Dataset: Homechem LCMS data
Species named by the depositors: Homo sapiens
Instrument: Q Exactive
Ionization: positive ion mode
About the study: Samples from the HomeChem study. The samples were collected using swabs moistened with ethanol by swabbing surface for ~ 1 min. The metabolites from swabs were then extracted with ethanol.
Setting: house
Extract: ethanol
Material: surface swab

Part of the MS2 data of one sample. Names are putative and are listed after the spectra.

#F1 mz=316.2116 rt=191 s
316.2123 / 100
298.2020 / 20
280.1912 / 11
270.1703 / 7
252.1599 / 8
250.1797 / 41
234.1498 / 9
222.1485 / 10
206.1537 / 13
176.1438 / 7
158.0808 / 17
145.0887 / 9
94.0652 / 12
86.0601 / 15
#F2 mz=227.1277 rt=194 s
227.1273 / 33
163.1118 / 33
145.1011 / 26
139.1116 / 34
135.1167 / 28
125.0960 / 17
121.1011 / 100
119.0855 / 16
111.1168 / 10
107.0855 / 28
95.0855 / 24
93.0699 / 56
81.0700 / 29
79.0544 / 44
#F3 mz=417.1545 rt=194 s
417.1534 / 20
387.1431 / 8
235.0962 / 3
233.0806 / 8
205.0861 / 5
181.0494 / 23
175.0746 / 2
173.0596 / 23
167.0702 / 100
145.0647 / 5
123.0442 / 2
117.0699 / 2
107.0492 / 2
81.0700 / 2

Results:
F1 (316.2116): Likely formula C16H29NO5 ([M+H]+, ion C16H30NO5+).
Annotated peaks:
- 316.2123 C16H30NO5+ precursor
- 298.2020 C16H28NO4+ loss of H2O
- 280.1912 C16H26NO3+ loss of 2 H2O
- 270.1703 C14H24NO4+ loss of C2H6O
- 252.1599 C14H22NO3+ loss of C2H8O2
- 250.1797 C15H24NO2+ loss of CH6O3
- 234.1498 C14H20NO2+ loss of C2H10O3
- 222.1485 C13H20NO2+ loss of C3H10O3
- 206.1537 C13H20NO+
- 158.0808 C7H12NO3+
- 145.0887 C10H11N+•
- 94.0652 C6H8N+
- 86.0601 C4H8NO+
F2 (227.1277): Ion formula C12H19O4+; adduct and structure open.
Annotated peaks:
- 227.1273 C12H19O4+ precursor
- 163.1118 C11H15O+ loss of CH2O2 + H2O
- 145.1011 C11H13+ loss of CH6O4
- 139.1116 C9H15O+ loss of C3H4O3
- 135.1167 C10H15+ loss of C2H4O4
- 121.1011 C9H13+
- 119.0855 C9H11+
- 111.1168 C8H15+
- 107.0855 C8H11+
- 95.0855 C7H11+
- 93.0699 C7H9+
- 81.0700 C6H9+
- 79.0544 C6H7+
F3 (417.1545): Ion formula C22H25O8+; adduct and structure open. Class: Furanoid lignans.
Annotated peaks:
- 417.1534 C22H25O8+ precursor
- 387.1431 C21H23O7+ loss of CH2O
- 233.0806 C13H13O4+
- 205.0861 C12H13O3+
- 181.0494 C9H9O4+
- 173.0596 C11H9O2+
- 167.0702 C9H11O3+
- 145.0647 C10H9O+
Candidates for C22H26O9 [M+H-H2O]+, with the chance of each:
- Ciwujiatone, COc1cc(C(=O)C2COC(c3cc(OC)c(O)c(OC)c3)C2CO)cc(OC)c1O, p=34%
- something else, p=66%
